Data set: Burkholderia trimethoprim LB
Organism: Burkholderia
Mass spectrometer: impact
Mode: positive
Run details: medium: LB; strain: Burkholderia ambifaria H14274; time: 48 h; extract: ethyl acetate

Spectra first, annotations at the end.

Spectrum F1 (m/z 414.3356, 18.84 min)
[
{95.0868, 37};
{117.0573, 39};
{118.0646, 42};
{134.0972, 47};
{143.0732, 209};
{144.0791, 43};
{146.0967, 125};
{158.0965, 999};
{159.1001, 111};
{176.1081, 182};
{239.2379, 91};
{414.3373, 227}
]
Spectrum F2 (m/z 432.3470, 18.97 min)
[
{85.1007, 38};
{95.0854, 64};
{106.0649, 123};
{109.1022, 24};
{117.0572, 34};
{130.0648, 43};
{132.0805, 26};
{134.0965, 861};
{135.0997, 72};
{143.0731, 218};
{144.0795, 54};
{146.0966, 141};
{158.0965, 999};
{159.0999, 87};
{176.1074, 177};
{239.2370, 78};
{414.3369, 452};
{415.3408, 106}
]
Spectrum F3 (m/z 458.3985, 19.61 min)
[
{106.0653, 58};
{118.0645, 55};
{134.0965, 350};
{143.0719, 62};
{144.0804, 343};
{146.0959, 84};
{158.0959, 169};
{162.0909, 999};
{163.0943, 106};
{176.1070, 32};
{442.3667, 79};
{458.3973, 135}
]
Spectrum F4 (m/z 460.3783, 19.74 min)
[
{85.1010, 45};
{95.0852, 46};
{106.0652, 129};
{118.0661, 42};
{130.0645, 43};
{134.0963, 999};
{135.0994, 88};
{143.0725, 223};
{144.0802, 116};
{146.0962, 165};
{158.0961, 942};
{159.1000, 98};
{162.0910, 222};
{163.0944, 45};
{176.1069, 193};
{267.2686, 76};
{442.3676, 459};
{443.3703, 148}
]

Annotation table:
F1 (414.3356): The ion is C27H44NO2+. (p = 0.96).
Fragment ions: 118.0646 C8H8N+; 134.0972 C9H12N+; 143.0732 C10H9N+•; 146.0967 C10H12N+; 158.0965 C11H12N+; 239.2379 C16H31O+; 414.3373 C27H44NO2+ (precursor)
F2 (432.3470): Likely formula C27H45NO3 ([M+H]+, ion C27H46NO3+).
Fragment ions: 95.0854 C7H11+; 106.0649 C7H8N+; 130.0648 C9H8N+; 134.0965 C9H12N+; 143.0731 C10H9N+•; 144.0795 C10H10N+; 146.0966 C10H12N+; 158.0965 C11H12N+; 176.1074 C11H14NO+; 239.2370 C16H31O+; 414.3369 C27H44NO2+ (loss of H2O)
F3 (458.3985): Ion C30H52NO2+; neutral C30H51NO2, RDBE 6; structure open.
Fragment ions: 106.0653 C7H8N+; 118.0645 C8H8N+; 134.0965 C9H12N+; 144.0804 C10H10N+; 146.0959 C10H12N+; 158.0959 C11H12N+; 162.0909 C10H12NO+; 442.3667 C29H48NO2+ (loss of CH4); 458.3973 C30H52NO2+ (precursor)
F4 (460.3783): Likely formula C29H49NO3 ([M+H]+, ion C29H50NO3+). (p = 0.82).
Candidates for C29H49NO3 [M+H]+, with the chance of each: CCCCCCCCCCCCCCCCCC(=O)NC(CO)C(O)C=Cc1ccccc1 (21%); none of these (79%)
Fragment ions: 85.1010 C6H13+; 95.0852 C7H11+; 106.0652 C7H8N+; 130.0645 C9H8N+; 134.0963 C9H12N+; 143.0725 C10H9N+•; 144.0802 C10H10N+; 146.0962 C10H12N+; 158.0961 C11H12N+; 162.0910 C10H12NO+; 176.1069 C11H14NO+; 267.2686 C18H35O+; 442.3676 C29H48NO2+ (loss of H2O)
